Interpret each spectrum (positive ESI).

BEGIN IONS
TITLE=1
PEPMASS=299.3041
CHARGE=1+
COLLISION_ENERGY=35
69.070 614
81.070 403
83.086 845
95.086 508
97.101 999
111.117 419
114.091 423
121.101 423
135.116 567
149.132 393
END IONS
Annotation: Best ion formula, uncertain: C18H39N2O+. RT = 3.1 min.
Assigned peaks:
- 69.070: C5H9+
- 81.070: C6H9+
- 83.086: C6H11+
- 95.086: C7H11+
- 97.101: C7H13+
- 111.117: C8H15+
- 114.091: C6H12NO+
- 121.101: C9H13+
- 135.116: C10H15+
- 149.132: C11H17+
Candidates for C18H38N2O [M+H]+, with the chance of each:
- 12-aminooctadecanamide, CCCCCCC(N)CCCCCCCCCCC(N)=O (0.15)
- other (0.85)

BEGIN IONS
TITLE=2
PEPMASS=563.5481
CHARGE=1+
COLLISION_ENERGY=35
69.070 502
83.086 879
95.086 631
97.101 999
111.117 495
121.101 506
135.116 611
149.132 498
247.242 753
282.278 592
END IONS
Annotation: Ion formula C36H71N2O2+; adduct and structure open. Class: Fatty Acyls. RT = 3.3 min.
Assigned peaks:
- 69.070: C5H9+
- 83.086: C6H11+
- 95.086: C7H11+
- 97.101: C7H13+
- 111.117: C8H15+
- 121.101: C9H13+
- 135.116: C10H15+
- 149.132: C11H17+
- 247.242: C18H31+
- 282.278: C18H36NO+

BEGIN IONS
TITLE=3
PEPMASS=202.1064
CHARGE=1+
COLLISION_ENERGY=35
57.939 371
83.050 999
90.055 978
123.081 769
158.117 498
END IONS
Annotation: Ion formula C9H16NO4+; adduct and structure open. RT = 3.3 min.
Assigned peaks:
- 83.050: C5H7O+
- 90.055: C3H8NO2+
- 123.081: C8H11O+
- 158.117: C8H16NO2+

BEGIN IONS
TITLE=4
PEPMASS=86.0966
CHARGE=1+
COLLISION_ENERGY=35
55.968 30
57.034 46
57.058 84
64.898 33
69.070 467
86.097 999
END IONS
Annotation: Ion formula C5H12N+; adduct and structure open. RT = 4.6 min.
Assigned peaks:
- 69.070: C5H9+
- 86.097: C5H12N+ (precursor)
Candidates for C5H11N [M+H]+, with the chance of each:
- Piperidine, C1CCNCC1 (0.10)
- other (0.90)

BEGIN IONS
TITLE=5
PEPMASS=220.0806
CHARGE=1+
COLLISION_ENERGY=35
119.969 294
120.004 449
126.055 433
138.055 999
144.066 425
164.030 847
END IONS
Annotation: Ion formula C8H14NO6+; adduct and structure open. RT = 6.6 min.
Assigned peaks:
- 126.055: C6H8NO2+
- 138.055: C7H8NO2+
- 144.066: C6H10NO3+
Candidates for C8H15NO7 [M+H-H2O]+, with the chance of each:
- O=C(CO)NC1C(O)OC(CO)C(O)C1O (0.11)
- other (0.89)

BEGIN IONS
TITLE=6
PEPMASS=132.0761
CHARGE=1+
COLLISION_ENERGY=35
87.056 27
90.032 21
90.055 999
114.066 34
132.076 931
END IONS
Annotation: Ion formula C4H10N3O2+; adduct and structure open. Class: Carboxylic acids and derivatives. RT = 7.4 min.
Assigned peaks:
- 90.055: C3H8NO2+
- 132.076: C4H10N3O2+ (precursor)

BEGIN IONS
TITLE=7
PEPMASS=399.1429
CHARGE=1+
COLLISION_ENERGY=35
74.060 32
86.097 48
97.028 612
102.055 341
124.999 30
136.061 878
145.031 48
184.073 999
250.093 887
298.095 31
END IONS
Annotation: Level 4: C15H22N6O5S | [M+H]+. RT = 8.0 min.
Assigned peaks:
- 86.097: C5H12N+
- 97.028: C5H5O2+
- 102.055: C4H8NO2+
- 136.061: C5H6N5+
- 145.031: C6H9O2S+
- 250.093: C10H12N5O3+

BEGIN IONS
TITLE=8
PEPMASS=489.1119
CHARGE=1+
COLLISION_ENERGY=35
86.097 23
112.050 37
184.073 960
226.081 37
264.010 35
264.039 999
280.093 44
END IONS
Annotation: Ion formula C14H27N4O11P2+; adduct and structure open. Class: Pyrimidine nucleotides. RT = 8.5 min.
Assigned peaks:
- 184.073: C5H15NO4P+

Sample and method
Organism: Mus musculus
Acquired on: Thermo Q Exactive Orbitrap
Preparation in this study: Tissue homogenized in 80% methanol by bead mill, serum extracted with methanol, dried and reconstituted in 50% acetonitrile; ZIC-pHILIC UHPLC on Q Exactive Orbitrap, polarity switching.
Treatment: 13C-glucose infusion of dam for 3 hours
Material: fetal brain
Genotype: wild type dam
Time: embryonic day 12
Health: normal pregnancy (euglycemic)
Project: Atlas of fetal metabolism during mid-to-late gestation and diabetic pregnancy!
